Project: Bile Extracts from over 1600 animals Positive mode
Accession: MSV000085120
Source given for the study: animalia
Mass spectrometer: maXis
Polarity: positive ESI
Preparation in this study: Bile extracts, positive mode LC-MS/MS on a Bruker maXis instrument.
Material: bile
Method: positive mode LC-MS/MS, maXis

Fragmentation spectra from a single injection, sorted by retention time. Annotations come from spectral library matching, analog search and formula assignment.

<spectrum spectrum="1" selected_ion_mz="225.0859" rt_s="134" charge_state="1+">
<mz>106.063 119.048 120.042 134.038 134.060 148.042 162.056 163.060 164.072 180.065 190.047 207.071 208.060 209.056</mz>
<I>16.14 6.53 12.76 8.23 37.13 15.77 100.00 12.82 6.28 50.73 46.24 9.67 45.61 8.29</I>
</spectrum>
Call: C10H13N2O4+; most likely C10H12N2O4 as [M+H]+. No structure assigned. Estimated probability 0.90.

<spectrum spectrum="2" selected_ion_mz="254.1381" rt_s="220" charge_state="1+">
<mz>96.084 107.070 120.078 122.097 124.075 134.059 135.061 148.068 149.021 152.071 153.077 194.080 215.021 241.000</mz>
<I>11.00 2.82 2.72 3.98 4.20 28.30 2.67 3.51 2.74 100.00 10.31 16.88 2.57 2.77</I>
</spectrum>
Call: Assigned ions: 152.071 C8H10NO2+, 134.059 C8H8NO+. C13H20NO4+; most likely C13H19NO4 as [M+H]+. No structure assigned. Estimated probability 0.90.

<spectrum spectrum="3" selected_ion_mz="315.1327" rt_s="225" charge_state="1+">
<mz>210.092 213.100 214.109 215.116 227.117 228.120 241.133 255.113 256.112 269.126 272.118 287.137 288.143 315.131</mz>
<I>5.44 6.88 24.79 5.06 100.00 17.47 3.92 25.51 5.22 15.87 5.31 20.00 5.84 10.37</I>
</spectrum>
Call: C17H19N2O4+; most likely C17H18N2O4 as [M+H]+. No structure assigned. Estimated probability 0.92.
Candidates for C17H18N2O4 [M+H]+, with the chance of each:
- C=CC1=C(C)C(=O)NC1=Cc1[nH]c(C=O)c(CCC(=O)O)c1C (0.18)
- C=CC1=C(C)C(=Cc2[nH]c(C=O)c(CCC(=O)O)c2C)NC1=O (0.09)
- something else (0.73)

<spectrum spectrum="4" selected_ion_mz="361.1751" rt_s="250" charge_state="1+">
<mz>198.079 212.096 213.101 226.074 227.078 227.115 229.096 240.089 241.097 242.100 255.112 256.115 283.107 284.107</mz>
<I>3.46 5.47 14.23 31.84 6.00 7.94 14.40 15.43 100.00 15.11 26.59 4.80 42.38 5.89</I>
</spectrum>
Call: C19H25N2O5+; most likely C19H24N2O5 as [M+H]+. No structure assigned. Estimated probability 0.92.

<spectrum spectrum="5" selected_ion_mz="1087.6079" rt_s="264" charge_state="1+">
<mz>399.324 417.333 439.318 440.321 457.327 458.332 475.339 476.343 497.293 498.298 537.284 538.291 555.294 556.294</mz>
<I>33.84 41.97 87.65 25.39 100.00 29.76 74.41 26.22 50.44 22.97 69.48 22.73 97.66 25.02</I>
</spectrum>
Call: The ion is C54H96NaO16S2+. Likely class: Steroids and steroid derivatives. Estimated probability 0.97.

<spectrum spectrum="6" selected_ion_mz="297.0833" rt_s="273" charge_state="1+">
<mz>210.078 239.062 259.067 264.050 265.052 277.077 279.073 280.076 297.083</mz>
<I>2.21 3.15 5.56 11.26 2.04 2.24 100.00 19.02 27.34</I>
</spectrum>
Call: Losses: H2O (water) to 279.073. [M+H]+ of Flunixin (C14H11F3N2O2); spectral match. Cc1c(Nc2ncccc2C(=O)O)cccc1C(F)(F)F. Belongs to Benzene and substituted derivatives.

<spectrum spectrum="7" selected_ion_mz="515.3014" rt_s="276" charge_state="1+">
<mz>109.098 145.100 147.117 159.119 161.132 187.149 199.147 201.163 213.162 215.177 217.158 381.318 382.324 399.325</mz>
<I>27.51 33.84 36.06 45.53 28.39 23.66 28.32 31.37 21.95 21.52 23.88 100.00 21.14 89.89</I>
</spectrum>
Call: The ion is C27H47O7S+. Likely class: Steroids and steroid derivatives. Estimated probability 1.00.

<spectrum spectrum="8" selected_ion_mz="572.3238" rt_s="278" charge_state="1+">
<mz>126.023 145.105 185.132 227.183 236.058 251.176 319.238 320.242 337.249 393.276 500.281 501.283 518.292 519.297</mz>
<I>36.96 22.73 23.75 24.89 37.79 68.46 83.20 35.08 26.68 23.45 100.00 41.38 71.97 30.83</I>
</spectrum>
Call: Fragment formulas: 518.292 C29H44NO5S+, 500.281 C29H42NO4S+, 236.058 C8H14NO5S+, 126.023 C2H8NO3S+. The ion is C29H50NO8S+. Likely class: Steroids and steroid derivatives. Estimated probability 0.98.

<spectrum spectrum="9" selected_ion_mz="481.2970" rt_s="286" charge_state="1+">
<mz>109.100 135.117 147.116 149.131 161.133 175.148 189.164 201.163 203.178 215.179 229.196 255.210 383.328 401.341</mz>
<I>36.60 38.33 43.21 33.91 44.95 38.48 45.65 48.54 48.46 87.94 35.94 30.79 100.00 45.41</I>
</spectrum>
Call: Main product ions: 383.328 C27H43O+, 215.179 C16H23+. Ion formula probably C27H45O5S+. Likely class: Steroids and steroid derivatives. Estimated probability 0.67.

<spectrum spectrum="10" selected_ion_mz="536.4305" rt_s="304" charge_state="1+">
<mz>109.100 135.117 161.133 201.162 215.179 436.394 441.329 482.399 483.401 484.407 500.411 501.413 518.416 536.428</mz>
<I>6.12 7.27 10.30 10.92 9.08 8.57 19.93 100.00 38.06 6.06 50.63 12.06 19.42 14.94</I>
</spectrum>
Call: C32H58NO5+; most likely C32H57NO5 as [M+H]+. No structure assigned. Estimated probability 0.84.

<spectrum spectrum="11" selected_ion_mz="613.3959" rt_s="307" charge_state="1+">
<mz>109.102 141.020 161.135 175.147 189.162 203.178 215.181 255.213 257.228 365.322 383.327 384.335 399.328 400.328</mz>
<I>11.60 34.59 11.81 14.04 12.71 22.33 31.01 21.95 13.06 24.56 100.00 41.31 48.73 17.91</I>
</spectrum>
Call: Main product ions: 399.328 C27H43O2+, 383.327 C27H43O+. C33H57O10+; most likely C33H56O10 as [M+H]+. No structure assigned. Likely class: Steroids and steroid derivatives. Estimated probability 0.93.

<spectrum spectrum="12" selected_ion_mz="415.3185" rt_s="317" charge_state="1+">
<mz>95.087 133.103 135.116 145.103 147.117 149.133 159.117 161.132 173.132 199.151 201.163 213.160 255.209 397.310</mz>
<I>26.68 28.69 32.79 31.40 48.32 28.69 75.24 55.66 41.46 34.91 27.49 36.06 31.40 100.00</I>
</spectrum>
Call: Assigned ions: 397.310 C27H41O2+, 161.132 C12H17+, 159.117 C12H15+. The ion is C27H43O3+. Likely class: Steroids and steroid derivatives. Estimated probability 1.00.

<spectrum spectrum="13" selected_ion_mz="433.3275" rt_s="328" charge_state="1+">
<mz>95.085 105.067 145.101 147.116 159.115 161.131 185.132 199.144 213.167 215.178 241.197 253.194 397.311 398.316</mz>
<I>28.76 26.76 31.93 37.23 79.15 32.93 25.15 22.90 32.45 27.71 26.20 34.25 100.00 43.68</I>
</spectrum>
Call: Fragments: 397.311 C27H41O2+, 215.178 C16H23+, 161.131 C12H17+, 147.116 C11H15+, 145.101 C11H13+, 95.085 C7H11+. The ion is C27H45O4+. Likely class: Steroids and steroid derivatives. Estimated probability 1.00.
Candidates, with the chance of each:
- 3beta,4beta-dihydroxycholest-5-en-26-oate, CC(CCCC(C)C1CCC2C3CC=C4C(O)C(O)CCC4(C)C3CCC12C)C(=O)O as [M+H]+ (0.05)
- trihydroxycholestanoic acid, CC(CCCC(C)C1CCC2C3C(O)CC4CC(O)CCC4(C)C3CC(O)C12C)C(=O)O as [M+H-H2O]+ (0.04)
- CC(CCCC(C)C1CC(O)C2C3C(O)CC4CC(O)CCC4(C)C3CCC12C)C(=O)O as [M+H-H2O]+ (0.03)
- CC(CCCC(C)C1C(O)CC2C3C(O)CC4CC(O)CCC4(C)C3CCC21C)C(=O)O as [M+H-H2O]+ (0.03)
- something else (0.85)

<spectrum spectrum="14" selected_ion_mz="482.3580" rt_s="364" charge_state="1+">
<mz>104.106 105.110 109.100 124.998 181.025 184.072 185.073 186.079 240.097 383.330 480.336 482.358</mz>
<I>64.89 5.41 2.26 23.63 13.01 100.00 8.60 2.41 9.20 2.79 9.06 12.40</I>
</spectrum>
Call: Characteristic ions: 184.072 phosphocholine head group, 104.106 choline. [M+H]+ of C24H52NO6P. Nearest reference: LPC O-16:0; the fit is partial. Class: ether lysophosphatidylcholine.

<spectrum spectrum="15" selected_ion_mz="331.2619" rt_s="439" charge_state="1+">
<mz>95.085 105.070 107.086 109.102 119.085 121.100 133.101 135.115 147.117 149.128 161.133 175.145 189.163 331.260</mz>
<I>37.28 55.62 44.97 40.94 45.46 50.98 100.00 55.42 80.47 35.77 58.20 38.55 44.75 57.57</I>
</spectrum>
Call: Fragments: 147.117 C11H15+, 133.101 C10H13+. The ion is C22H35O2+. Estimated probability 1.00.

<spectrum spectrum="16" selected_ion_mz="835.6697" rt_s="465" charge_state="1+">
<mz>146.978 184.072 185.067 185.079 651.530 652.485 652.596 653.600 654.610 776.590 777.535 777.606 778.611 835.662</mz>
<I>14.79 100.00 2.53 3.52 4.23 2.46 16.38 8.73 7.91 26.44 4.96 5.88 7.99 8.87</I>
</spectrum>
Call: The ion is C47H93N2NaO6P+. Likely class: Sphingolipids. Estimated probability 0.95.

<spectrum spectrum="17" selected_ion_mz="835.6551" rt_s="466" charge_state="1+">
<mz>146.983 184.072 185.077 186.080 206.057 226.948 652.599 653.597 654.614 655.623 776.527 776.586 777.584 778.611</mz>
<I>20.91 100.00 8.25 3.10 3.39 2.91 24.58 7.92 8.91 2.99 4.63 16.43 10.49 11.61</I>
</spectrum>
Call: Assigned ions: 778.611 C44H86NNaO6P+, 777.584 C43H83N2NaO6P+, 776.586 C44H84NNaO6P+, 146.983 C4H4O4P+. The ion is C47H93N2NaO6P+. Likely class: Sphingolipids. Estimated probability 0.93.

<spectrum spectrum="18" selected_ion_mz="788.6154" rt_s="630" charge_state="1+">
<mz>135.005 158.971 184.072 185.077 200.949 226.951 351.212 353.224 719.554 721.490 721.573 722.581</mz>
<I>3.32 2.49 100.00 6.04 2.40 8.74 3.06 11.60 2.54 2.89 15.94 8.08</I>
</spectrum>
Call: PC 36:1, C44H86NO8P, [M+H]+; phosphatidylcholine by its class-specific fragments.
